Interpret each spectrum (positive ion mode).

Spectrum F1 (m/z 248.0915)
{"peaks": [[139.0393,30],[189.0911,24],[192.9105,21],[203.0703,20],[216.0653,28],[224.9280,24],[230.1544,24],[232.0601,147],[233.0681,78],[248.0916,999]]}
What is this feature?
Ion formula C13H14NO4+; adduct and structure open. Confidence 0.93. tR 2.0 min.
Possible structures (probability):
- Visnagin, COc1c2ccoc2cc2oc(C)cc(=O)c12 as [M+NH4]+: 0.13
- 4-(aziridin-1-yl)-7,8-dimethoxychromen-2-one, COc1ccc2c(N3CC3)cc(=O)oc2c1OC as [M+H]+: 0.05
- something else: 0.82
Fragment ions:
- m/z 248.0916 precursor
- m/z 233.0681 C12H11NO4+•
- m/z 232.0601 C12H10NO4+ (loss of CH4)
- m/z 216.0653 C12H10NO3+ (loss of CH4O)
- m/z 203.0703 C12H11O3+ (loss of CH3NO)
- m/z 189.0911 C12H13O2+ (loss of CHNO2)
- m/z 139.0393 C7H7O3+

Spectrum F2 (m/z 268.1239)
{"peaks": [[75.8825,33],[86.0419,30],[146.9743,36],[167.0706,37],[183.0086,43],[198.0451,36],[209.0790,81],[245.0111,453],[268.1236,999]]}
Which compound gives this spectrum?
Unknown. tR 1.1 min.

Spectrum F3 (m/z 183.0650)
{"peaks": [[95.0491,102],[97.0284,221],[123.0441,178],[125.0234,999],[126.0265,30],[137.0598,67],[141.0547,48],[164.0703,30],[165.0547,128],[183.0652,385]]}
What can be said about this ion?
Ion formula C9H11O4+; adduct and structure open. Confidence 1.00. tR 0.5 min.
Fragment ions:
- m/z 183.0652 precursor
- m/z 165.0547 C9H9O3+ (loss of H2O)
- m/z 141.0547 C7H9O3+ (loss of C2H2O)
- m/z 137.0598 C8H9O2+ (loss of CH2O2)
- m/z 125.0234 C6H5O3+ (loss of C3H6O)
- m/z 123.0441 C7H7O2+ (loss of C2H4O2)
- m/z 97.0284 C5H5O2+ (loss of C4H6O2)
- m/z 95.0491 C6H7O+ (loss of C3H4O3)

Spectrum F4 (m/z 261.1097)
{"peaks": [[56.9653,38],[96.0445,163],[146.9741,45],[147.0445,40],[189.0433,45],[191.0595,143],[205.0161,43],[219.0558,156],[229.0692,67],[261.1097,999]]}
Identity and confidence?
No confident match or formula. tR 0.6 min.

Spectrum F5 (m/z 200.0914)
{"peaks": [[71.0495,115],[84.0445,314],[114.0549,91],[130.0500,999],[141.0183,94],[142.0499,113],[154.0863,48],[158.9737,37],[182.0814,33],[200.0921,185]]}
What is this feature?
Ion formula C9H14NO4+; adduct and structure open. Class: Carboxylic acids and derivatives. Confidence 1.00. tR 0.5 min.
Possible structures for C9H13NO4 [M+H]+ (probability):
- 5-oxo-1-(3-oxobutyl)pyrrolidine-2-carboxylic acid, CC(=O)CCN1C(=O)CCC1C(=O)O: 0.45
- 1-butanoyl-5-oxopyrrolidine-2-carboxylic acid, CCCC(=O)N1C(=O)CCC1C(=O)O: 0.06
- 1-(2-methylpropanoyl)-5-oxopyrrolidine-2-carboxylic acid, CC(C)C(=O)N1C(=O)CCC1C(=O)O: 0.05
- 3-methyl-4-(3-oxobutyl)morpholine-2,5-dione, CC(=O)CCN1C(=O)COC(=O)C1C: 0.04
- O=C1CCC(C(=O)OCC=CCO)N1 (in silico): 0.03
- something else: 0.37
Fragment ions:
- m/z 200.0921 precursor
- m/z 154.0863 C8H12NO2+ (loss of CH2O2)
- m/z 142.0499 C6H8NO3+ (loss of C3H6O)
- m/z 141.0183 C6H5O4+ (loss of C3H9N)
- m/z 130.0500 C5H8NO3+ (loss of C4H6O)
- m/z 114.0549 C5H8NO2+ (loss of C4H6O2)
- m/z 84.0445 C4H6NO+
- m/z 71.0495 C4H7O+

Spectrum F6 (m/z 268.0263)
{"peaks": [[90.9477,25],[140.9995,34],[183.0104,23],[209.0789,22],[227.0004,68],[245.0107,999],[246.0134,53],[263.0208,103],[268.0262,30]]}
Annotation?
No annotation. tR 1.2 min.

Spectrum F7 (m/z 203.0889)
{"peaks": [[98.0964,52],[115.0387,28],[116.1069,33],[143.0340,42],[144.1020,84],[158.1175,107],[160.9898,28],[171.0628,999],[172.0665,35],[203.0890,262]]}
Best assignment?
Likely formula C7H16O5 ([M+Na]+, ion C7H16NaO5+). Confidence 0.95. tR 0.4 min.
Possible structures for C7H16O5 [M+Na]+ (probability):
- COC(CC(O)C(O)CO)OC (in silico): 0.07
- COC(OC)C(O)C(O)C(C)O (in silico): 0.04
- something else: 0.89
Fragment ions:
- m/z 203.0890 precursor
- m/z 171.0628 C6H12NaO4+ (loss of CH4O)

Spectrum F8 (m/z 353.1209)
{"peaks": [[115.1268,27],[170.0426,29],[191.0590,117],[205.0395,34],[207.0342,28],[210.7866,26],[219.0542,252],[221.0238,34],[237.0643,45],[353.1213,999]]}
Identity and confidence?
Not annotated. tR 0.6 min.

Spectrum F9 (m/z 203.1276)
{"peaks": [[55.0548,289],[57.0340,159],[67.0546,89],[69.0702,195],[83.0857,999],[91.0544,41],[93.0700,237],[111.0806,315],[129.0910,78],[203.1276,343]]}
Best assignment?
Ion formula C10H19O4+; adduct and structure open. Confidence 1.00. tR 2.1 min.
Possible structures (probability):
- O=C(CCCCCCO)OCC(O)CO as [M+H-H2O]+ (in silico): 0.11
- 2,3-dihydroxypropyl hept-4-enoate, CCC=CCCC(=O)OCC(O)CO as [M+H]+: 0.04
- something else: 0.85
Fragment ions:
- m/z 203.1276 precursor
- m/z 129.0910 C7H13O2+ (loss of C3H6O2)
- m/z 111.0806 C7H11O+ (loss of C3H8O3)
- m/z 93.0700 C7H9+
- m/z 91.0544 C7H7+
- m/z 83.0857 C6H11+
- m/z 69.0702 C5H9+
- m/z 67.0546 C5H7+
- m/z 57.0340 C3H5O+
- m/z 55.0548 C4H7+

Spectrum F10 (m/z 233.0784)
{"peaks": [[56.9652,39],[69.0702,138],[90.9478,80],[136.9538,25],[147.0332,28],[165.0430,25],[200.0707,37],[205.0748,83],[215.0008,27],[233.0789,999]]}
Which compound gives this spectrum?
Unknown. tR 1.6 min.

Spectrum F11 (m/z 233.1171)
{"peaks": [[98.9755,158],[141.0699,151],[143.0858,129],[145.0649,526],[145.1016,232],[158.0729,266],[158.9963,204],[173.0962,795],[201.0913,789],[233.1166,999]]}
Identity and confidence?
Ion formula C14H17O3+; adduct and structure open. Confidence 0.99. tR 2.3 min.
Fragment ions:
- m/z 233.1166 precursor
- m/z 201.0913 C13H13O2+ (loss of CH4O)
- m/z 173.0962 C12H13O+ (loss of C2H4O2)
- m/z 158.0729 C11H10O+•
- m/z 145.1016 C11H13+ (loss of C3H4O3)
- m/z 145.0649 C10H9O+ (loss of C4H8O2)
- m/z 143.0858 C11H11+ (loss of C3H6O3)
- m/z 141.0699 C11H9+ (loss of C3H8O3)

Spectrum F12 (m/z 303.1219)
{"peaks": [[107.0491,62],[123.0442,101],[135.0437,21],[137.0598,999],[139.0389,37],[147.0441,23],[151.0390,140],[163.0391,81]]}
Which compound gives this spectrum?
Likely formula C17H18O5 ([M+H]+, ion C17H19O5+). Confidence 0.95. tR 1.9 min.
Fragment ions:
- m/z 163.0391 C9H7O3+
- m/z 151.0390 C8H7O3+
- m/z 137.0598 C8H9O2+
- m/z 123.0442 C7H7O2+
- m/z 107.0491 C7H7O+

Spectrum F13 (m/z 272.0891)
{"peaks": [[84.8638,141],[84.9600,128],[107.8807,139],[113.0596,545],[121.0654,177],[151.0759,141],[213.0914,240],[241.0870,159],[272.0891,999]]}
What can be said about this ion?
Ion formula C13H15NNaO4+; adduct and structure open. This ion alone may not settle the call. Confidence 0.92. tR 0.9 min.
Fragment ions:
- m/z 272.0891 precursor
- m/z 151.0759 C9H11O2+
- m/z 121.0654 C8H9O+
- m/z 113.0596 C6H9O2+

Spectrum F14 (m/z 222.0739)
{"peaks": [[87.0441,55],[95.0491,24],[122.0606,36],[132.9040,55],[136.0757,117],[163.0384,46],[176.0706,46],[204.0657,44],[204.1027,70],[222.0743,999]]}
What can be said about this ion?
Ion formula C9H13NNaO4+; adduct and structure open. Class: Carboxylic acids and derivatives. This ion alone may not settle the call. Confidence 0.98. tR 0.5 min.
Fragment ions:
- m/z 222.0743 precursor
- m/z 163.0384 C9H7O3+ (loss of H6NNaO)
- m/z 136.0757 C8H10NO+ (loss of CH3NaO3)
- m/z 122.0606 C7H8NO+
- m/z 95.0491 C6H7O+
- m/z 87.0441 C4H7O2+

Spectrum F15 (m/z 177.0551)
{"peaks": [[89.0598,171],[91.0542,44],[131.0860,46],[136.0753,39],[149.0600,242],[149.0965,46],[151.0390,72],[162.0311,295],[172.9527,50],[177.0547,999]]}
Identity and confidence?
Ion formula C10H9O3+; adduct and structure open. Confidence 0.99. tR 0.8 min.
Fragment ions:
- m/z 177.0547 precursor
- m/z 162.0311 C9H6O3+•
- m/z 151.0390 C8H7O3+ (loss of C2H2)
- m/z 149.0600 C9H9O2+ (loss of CO)
- m/z 91.0542 C7H7+ (loss of C3H2O3)

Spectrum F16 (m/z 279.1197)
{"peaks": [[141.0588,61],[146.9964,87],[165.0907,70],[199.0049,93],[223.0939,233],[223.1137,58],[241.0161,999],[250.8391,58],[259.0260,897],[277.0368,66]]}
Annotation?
Not annotated. tR 1.4 min.

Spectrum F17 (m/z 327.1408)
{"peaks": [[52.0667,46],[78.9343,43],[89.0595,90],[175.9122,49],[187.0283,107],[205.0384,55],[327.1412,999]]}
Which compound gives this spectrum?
Unknown. tR 0.7 min.

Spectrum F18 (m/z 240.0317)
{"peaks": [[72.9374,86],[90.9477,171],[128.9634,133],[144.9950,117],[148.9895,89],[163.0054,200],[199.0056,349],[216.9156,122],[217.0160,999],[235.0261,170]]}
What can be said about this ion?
No annotation. tR 1.8 min.

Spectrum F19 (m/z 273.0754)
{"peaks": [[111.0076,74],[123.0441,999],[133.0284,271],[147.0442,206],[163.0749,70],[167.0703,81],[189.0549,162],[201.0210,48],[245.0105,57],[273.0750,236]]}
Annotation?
Likely formula C15H12O5 ([M+H]+, ion C15H13O5+). Confidence 0.85. tR 1.3 min.
Fragment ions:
- m/z 273.0750 precursor
- m/z 189.0549 C11H9O3+ (loss of C4H4O2)
- m/z 147.0442 C9H7O2+
- m/z 133.0284 C8H5O2+
- m/z 123.0441 C7H7O2+
- m/z 111.0076 C5H3O3+

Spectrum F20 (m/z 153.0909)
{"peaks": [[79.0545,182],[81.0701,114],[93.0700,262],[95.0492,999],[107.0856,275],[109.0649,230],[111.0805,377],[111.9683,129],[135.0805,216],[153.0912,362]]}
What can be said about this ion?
Ion formula C9H13O2+; adduct and structure open. Confidence 1.00. tR 2.3 min.
Fragment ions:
- m/z 153.0912 precursor
- m/z 135.0805 C9H11O+ (loss of H2O)
- m/z 111.0805 C7H11O+ (loss of C2H2O)
- m/z 109.0649 C7H9O+ (loss of C2H4O)
- m/z 107.0856 C8H11+ (loss of CH2O2)
- m/z 95.0492 C6H7O+ (loss of C3H6O)
- m/z 93.0700 C7H9+ (loss of C2H4O2)
- m/z 81.0701 C6H9+ (loss of C3H4O2)
- m/z 79.0545 C6H7+ (loss of C3H6O2)

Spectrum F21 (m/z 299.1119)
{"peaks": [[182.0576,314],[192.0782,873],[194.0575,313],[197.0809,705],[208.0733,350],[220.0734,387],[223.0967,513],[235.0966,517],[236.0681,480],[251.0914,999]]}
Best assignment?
Ion formula C14H19O7+; adduct and structure open. Confidence 0.99. tR 2.1 min.
Fragment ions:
- m/z 251.0914 C13H15O5+ (loss of CH4O2)
- m/z 236.0681 C12H12O5+•
- m/z 235.0966 C13H15O4+ (loss of CH2O2 + H2O)
- m/z 223.0967 C12H15O4+ (loss of C2H4O3)
- m/z 220.0734 C12H12O4+•
- m/z 208.0733 C11H12O4+•
- m/z 197.0809 C10H13O4+
- m/z 194.0575 C10H10O4+•
- m/z 192.0782 C11H12O3+•
- m/z 182.0576 C9H10O4+•

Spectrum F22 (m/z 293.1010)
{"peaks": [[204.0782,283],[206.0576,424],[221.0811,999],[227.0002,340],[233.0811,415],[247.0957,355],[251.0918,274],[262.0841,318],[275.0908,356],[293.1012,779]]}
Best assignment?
Best formula C15H16O6 as [M+H]+; not identified further. tR 2.2 min.
Fragment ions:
- m/z 293.1012 precursor
- m/z 275.0908 C15H15O5+ (loss of H2O)
- m/z 262.0841 C14H14O5+•
- m/z 251.0918 C13H15O5+ (loss of C2H2O)
- m/z 247.0957 C14H15O4+ (loss of CH2O2)
- m/z 233.0811 C13H13O4+ (loss of C2H4O2)
- m/z 221.0811 C12H13O4+ (loss of C3H4O2)
- m/z 206.0576 C11H10O4+•
- m/z 204.0782 C12H12O3+•

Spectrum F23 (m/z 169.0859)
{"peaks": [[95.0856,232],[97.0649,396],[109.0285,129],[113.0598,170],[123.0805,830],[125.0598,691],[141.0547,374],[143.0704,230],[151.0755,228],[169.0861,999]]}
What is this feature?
Ion formula C9H13O3+; adduct and structure open. Confidence 1.00. tR 2.1 min.
Fragment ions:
- m/z 169.0861 precursor
- m/z 151.0755 C9H11O2+ (loss of H2O)
- m/z 143.0704 C7H11O3+ (loss of C2H2)
- m/z 141.0547 C7H9O3+ (loss of C2H4)
- m/z 125.0598 C7H9O2+ (loss of C2H4O)
- m/z 123.0805 C8H11O+ (loss of CH2O2)
- m/z 113.0598 C6H9O2+ (loss of C3H4O)
- m/z 109.0285 C6H5O2+ (loss of C3H8O)
- m/z 97.0649 C6H9O+ (loss of C3H4O2)
- m/z 95.0856 C7H11+ (loss of C2H2O3)

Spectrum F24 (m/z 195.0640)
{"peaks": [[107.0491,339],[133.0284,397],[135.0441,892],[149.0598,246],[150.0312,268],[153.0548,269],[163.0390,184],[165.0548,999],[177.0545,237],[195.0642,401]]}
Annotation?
Likely formula C10H10O4 ([M+H]+, ion C10H11O4+). Confidence 0.80. tR 0.8 min.
Fragment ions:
- m/z 195.0642 precursor
- m/z 177.0545 C10H9O3+ (loss of H2O)
- m/z 165.0548 C9H9O3+ (loss of CH2O)
- m/z 163.0390 C9H7O3+ (loss of CH4O)
- m/z 153.0548 C8H9O3+ (loss of C2H2O)
- m/z 150.0312 C8H6O3+•
- m/z 149.0598 C9H9O2+ (loss of CH2O2)
- m/z 135.0441 C8H7O2+ (loss of C2H4O2)
- m/z 133.0284 C8H5O2+ (loss of C2H6O2)
- m/z 107.0491 C7H7O+ (loss of C3H4O3)

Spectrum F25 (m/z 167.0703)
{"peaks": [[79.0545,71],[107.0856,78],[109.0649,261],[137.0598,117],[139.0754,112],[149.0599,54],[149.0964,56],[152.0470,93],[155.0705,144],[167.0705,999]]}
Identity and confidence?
Ion formula C9H11O3+; adduct and structure open. Confidence 1.00. tR 2.2 min.
Fragment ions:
- m/z 167.0705 precursor
- m/z 152.0470 C8H8O3+•
- m/z 149.0599 C9H9O2+ (loss of H2O)
- m/z 139.0754 C8H11O2+ (loss of CO)
- m/z 137.0598 C8H9O2+ (loss of CH2O)
- m/z 109.0649 C7H9O+ (loss of C2H2O2)
- m/z 79.0545 C6H7+ (loss of C3H4O3)

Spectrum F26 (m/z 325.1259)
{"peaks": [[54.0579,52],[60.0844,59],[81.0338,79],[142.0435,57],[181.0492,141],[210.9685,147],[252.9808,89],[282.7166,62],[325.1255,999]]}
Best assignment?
No annotation. tR 1.6 min.

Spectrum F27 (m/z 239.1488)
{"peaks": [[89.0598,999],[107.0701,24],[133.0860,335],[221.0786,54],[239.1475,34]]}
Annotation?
Ion formula C10H23O6+; adduct and structure open. May be an in-source fragment. Confidence 1.00. tR 0.7 min.
Fragment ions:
- m/z 239.1475 precursor
- m/z 133.0860 C6H13O3+
- m/z 89.0598 C4H9O2+

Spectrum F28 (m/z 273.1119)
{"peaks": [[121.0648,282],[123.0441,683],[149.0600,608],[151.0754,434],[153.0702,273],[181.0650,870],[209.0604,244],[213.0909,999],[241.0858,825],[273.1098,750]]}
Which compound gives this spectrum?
No annotation. tR 1.9 min.

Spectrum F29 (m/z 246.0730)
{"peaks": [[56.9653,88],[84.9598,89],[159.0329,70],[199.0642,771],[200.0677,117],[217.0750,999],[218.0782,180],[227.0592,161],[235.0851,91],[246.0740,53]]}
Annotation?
No confident match or formula. tR 0.8 min.

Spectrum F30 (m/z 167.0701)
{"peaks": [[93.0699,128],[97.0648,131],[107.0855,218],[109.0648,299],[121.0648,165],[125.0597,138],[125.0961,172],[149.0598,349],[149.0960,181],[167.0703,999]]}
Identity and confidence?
Ion formula C9H11O3+; adduct and structure open. Confidence 1.00. tR 0.9 min.
Fragment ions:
- m/z 167.0703 precursor
- m/z 149.0598 C9H9O2+ (loss of H2O)
- m/z 125.0597 C7H9O2+ (loss of C2H2O)
- m/z 121.0648 C8H9O+ (loss of CH2O2)
- m/z 109.0648 C7H9O+ (loss of C2H2O2)
- m/z 97.0648 C6H9O+ (loss of C3H2O2)
- m/z 93.0699 C7H9+ (loss of C2H2O3)

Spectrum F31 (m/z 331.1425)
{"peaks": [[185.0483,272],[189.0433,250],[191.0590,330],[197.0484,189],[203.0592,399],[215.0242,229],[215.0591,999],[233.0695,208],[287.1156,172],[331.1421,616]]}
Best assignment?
Not annotated. tR 0.6 min.

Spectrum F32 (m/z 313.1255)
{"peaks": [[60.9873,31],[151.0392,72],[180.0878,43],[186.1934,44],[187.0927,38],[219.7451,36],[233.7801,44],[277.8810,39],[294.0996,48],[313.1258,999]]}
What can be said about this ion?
No confident match or formula. tR 0.5 min.

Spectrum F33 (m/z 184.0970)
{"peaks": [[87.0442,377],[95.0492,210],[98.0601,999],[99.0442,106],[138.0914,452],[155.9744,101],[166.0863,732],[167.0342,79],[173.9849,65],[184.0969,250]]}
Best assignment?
Ion formula C9H14NO3+; adduct and structure open. Confidence 0.99. tR 0.6 min.
Possible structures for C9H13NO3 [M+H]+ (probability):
- 4-(pent-4-ynoylamino)butanoic acid, C#CCCC(=O)NCCCC(=O)O: 0.11
- something else: 0.89
Fragment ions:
- m/z 184.0969 precursor
- m/z 166.0863 C9H12NO2+ (loss of H2O)
- m/z 138.0914 C8H12NO+ (loss of CH2O2)
- m/z 99.0442 C5H7O2+ (loss of C4H7NO)
- m/z 98.0601 C5H8NO+ (loss of C4H6O2)
- m/z 95.0492 C6H7O+ (loss of C3H7NO2)
- m/z 87.0442 C4H7O2+ (loss of C5H7NO)

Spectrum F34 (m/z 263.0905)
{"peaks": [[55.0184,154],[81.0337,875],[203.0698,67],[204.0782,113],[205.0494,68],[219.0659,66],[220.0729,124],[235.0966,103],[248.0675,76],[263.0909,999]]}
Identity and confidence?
Ion formula C14H15O5+; adduct and structure open. Confidence 0.99. tR 2.1 min.
Fragment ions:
- m/z 263.0909 precursor
- m/z 235.0966 C13H15O4+ (loss of CO)
- m/z 220.0729 C12H12O4+•
- m/z 219.0659 C12H11O4+ (loss of C2H4O)
- m/z 205.0494 C11H9O4+ (loss of C3H6O)
- m/z 204.0782 C12H12O3+•
- m/z 203.0698 C12H11O3+ (loss of C2H4O2)
- m/z 81.0337 C5H5O+
- m/z 55.0184 C3H3O+

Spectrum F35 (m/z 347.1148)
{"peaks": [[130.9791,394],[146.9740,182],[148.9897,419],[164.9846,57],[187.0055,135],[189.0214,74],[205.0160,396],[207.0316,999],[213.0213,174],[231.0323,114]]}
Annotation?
No annotation. tR 0.6 min.

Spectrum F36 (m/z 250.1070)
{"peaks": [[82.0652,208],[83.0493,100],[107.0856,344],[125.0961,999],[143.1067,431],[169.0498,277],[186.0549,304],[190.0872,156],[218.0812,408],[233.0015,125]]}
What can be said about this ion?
Likely formula C13H15NO4 ([M+H]+, ion C13H16NO4+). Confidence 0.74. tR 0.9 min.
Fragment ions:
- m/z 218.0812 C12H12NO3+ (loss of CH4O)
- m/z 190.0872 C11H12NO2+ (loss of C2H4O2)
- m/z 186.0549 C11H8NO2+ (loss of C2H8O2)
- m/z 169.0498 C8H9O4+ (loss of C5H7N)
- m/z 125.0961 C8H13O+
- m/z 107.0856 C8H11+
- m/z 83.0493 C5H7O+
- m/z 82.0652 C5H8N+

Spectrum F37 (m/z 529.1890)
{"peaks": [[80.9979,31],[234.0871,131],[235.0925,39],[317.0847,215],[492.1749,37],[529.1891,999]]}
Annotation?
Ion formula C22H34NaO13+; adduct and structure open. Confidence 0.95. tR 2.0 min.
Possible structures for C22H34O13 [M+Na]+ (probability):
- COc1cc(CCCO)cc(OC)c1OC1OC(CO)C(O)C(OC2OCC(O)(OC)C2O)C1O (in silico): 0.10
- something else: 0.90
Fragment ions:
- m/z 529.1891 precursor
- m/z 317.0847 C11H18NaO9+
- m/z 234.0871 C11H15NaO4+•
- m/z 80.9979 C4HO2+

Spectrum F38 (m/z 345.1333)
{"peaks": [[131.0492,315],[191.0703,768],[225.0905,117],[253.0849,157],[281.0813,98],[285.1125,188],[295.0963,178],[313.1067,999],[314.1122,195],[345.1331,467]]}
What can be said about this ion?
Ion formula C19H21O6+; adduct and structure open. Confidence 0.99. tR 2.1 min.
Fragment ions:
- m/z 345.1331 precursor
- m/z 313.1067 C18H17O5+ (loss of CH4O)
- m/z 295.0963 C18H15O4+ (loss of CH6O2)
- m/z 285.1125 C17H17O4+ (loss of C2H4O2)
- m/z 281.0813 C17H13O4+ (loss of C2H8O2)
- m/z 253.0849 C16H13O3+ (loss of C3H8O3)
- m/z 225.0905 C15H13O2+
- m/z 191.0703 C11H11O3+
- m/z 131.0492 C9H7O+

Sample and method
Instrument: Q Exactive
Run type: blank
Method: C18 RP-UHPLC Q Exactive positive
Data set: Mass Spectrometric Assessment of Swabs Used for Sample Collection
